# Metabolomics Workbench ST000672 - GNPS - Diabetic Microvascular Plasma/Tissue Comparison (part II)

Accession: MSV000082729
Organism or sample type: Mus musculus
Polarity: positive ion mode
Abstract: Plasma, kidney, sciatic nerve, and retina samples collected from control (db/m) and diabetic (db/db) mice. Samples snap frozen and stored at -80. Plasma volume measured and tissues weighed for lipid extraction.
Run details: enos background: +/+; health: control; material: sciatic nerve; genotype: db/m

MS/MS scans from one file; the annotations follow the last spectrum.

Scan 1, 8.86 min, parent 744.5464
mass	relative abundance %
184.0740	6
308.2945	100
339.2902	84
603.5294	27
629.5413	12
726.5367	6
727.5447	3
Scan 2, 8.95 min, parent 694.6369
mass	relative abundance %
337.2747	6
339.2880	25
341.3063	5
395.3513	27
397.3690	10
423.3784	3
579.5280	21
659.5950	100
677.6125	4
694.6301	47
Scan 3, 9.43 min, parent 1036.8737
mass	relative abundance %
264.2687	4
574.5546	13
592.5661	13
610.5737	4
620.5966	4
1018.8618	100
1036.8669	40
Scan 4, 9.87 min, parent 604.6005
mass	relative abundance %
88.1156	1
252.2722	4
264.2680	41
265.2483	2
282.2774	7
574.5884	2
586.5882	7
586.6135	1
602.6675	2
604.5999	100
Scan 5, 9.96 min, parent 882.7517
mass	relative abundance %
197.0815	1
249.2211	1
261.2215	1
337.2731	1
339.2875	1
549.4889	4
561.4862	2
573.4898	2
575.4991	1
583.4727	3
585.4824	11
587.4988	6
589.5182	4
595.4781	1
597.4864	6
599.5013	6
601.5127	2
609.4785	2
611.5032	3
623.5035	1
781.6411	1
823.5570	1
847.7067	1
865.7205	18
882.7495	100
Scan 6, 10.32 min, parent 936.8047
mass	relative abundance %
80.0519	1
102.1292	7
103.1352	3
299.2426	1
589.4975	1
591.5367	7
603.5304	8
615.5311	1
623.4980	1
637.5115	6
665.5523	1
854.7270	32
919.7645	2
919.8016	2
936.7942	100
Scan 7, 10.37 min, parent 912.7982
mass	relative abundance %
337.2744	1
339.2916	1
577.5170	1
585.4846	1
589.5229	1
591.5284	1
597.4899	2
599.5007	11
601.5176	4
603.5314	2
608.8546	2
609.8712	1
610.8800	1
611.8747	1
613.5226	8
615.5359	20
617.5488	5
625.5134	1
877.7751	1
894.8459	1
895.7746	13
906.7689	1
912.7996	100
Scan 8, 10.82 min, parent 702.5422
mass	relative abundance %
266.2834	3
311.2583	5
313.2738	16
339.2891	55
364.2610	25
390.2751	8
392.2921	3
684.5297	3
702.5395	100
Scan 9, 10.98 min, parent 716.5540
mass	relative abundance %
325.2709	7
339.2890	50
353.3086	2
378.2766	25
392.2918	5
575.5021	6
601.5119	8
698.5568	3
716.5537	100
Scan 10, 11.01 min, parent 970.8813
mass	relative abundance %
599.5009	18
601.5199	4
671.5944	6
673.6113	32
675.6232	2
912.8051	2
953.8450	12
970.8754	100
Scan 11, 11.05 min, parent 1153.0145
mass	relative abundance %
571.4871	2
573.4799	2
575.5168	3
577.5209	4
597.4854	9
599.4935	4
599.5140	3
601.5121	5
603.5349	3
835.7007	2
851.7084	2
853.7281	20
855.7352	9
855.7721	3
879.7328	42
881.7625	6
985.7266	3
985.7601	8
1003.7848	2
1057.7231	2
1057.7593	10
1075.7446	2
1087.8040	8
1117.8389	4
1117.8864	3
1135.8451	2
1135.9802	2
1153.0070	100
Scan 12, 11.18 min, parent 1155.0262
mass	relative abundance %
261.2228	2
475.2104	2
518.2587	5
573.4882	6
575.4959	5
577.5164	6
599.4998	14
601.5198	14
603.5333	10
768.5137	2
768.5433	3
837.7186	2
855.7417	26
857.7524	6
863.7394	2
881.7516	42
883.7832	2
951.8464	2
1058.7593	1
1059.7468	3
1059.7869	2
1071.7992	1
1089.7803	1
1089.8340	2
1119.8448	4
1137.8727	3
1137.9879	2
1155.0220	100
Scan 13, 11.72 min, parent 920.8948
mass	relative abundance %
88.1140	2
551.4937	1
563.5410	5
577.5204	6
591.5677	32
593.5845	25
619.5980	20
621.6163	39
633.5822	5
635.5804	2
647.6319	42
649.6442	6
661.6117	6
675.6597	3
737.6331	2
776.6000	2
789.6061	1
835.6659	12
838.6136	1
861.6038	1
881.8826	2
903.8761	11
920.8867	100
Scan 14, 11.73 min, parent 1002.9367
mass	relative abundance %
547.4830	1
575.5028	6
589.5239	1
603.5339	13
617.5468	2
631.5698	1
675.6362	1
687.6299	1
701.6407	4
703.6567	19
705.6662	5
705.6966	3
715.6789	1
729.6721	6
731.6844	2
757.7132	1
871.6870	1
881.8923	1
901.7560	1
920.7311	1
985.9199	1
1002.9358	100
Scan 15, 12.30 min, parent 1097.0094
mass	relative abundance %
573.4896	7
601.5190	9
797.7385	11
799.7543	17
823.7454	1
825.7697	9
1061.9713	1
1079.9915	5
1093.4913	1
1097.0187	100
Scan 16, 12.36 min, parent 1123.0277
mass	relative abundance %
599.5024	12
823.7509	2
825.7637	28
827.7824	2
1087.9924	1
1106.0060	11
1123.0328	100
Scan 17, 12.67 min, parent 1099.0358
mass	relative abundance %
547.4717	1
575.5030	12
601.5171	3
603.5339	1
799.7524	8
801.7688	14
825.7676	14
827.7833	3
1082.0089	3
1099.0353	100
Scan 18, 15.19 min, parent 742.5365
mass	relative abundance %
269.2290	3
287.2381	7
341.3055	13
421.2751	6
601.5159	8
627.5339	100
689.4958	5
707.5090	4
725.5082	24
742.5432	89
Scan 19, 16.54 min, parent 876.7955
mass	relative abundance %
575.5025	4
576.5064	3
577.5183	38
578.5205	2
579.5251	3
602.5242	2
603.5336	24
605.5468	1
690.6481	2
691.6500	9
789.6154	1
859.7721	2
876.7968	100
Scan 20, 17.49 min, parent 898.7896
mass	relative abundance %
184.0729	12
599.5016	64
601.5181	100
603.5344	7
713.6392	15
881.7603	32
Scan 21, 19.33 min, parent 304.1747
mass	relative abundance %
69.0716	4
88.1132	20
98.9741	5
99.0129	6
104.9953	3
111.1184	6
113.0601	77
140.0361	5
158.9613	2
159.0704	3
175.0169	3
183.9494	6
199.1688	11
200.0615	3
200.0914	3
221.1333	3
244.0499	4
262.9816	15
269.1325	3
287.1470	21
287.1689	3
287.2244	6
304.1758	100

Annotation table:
1 (744.5464): The ion is C41H79NO8P+. Likely class: Glycerophospholipids. Confidence 0.96.
2 (694.6369): Fragment formulas: 659.5950 C43H79O4+, 395.3513 C25H47O3+. DG 40:2, C43H80O5, [M+NH4]+; diacylglycerol by its class-specific fragments. Sum composition; the individual chains are not resolved.
3 (1036.8737): C62H118NO10+; most likely C62H117NO10 as [M+H]+. No structure assigned. Confidence 0.98.
Chance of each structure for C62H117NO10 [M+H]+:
  CCCCCCC=CCCCCCCCCCC(=O)OC1C(OCC(NC(=O)C(O)CCCCCCCCCCCCCCCCCC)C(O)C=CCCCCCCCCCCCCC)OC(CO)C(O)C1O: 0.30
  CCCCCCC=CCCCCCCCCCC(=O)OC1C(OCC(NC(=O)C(O)CCCCCCCCCCCCCCCCCCCC)C(O)C=CCCCCCCCCCCC)OC(CO)C(O)C1O: 0.05
  something else: 0.65
4 (604.6005): ceramide; Cer 18:1;O2/22:0; C40H79NO3; [M+H-H2O]+.
5 (882.7517): Level 4: C56H100NO6+.
6 (936.8047): Fragments: 854.7270 C54H96NO6+, 591.5367 C38H71O4+. The ion is C60H106NO6+. Likely class: Glycerolipids. Confidence 0.99.
7 (912.7982): [M+NH4]+ of TG 55:5, C58H102O6 (rule-based lipid annotation).
8 (702.5422): C39H76NO7P, seen as [M+H]+: PE O-34:2. Only the total of carbons and double bonds is known.
9 (716.5540): C40H78NO7P, [M+H]+: PE O-35:2 or an isomer (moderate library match).
10 (970.8813): Formula only (level 4): ion C62H116NO6+; adduct uncertain.
11 (1153.0145): The ion is C73H134NO8+. Confidence 0.98.
12 (1155.0262): The ion is C73H136NO8+.
13 (920.8948): Fragment formulas: 647.6319 C43H83O3+, 621.6163 C41H81O3+. [M+NH4]+ of C59H114O5. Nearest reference: TG O-56:1; the fit is partial.
14 (1002.9367): Assigned ions: 985.9199 C64H121O6+, 603.5339 C39H71O4+, 589.5239 C38H69O4+, 575.5028 C37H67O4+. Precursor ion composition C64H124NO6+; no structure assigned.
15 (1097.0094): C71H134NO6+; most likely C71H130O6 as [M+NH4]+. No structure assigned.
16 (1123.0277): The ion is C73H136NO6+. Likely class: Glycerolipids. Confidence 0.99.
17 (1099.0358): C71H136NO6+; most likely C71H132O6 as [M+NH4]+. No structure assigned. Likely class: Glycerolipids.
18 (742.5365): The ion is C41H77NO8P+.
19 (876.7955): Precursor ion composition C55H106NO6+; no structure assigned.
20 (898.7896): C57H104NO6+; most likely C57H100O6 as [M+NH4]+. No structure assigned.
21 (304.1747): The ion is C14H26NO6+. Confidence 0.91.
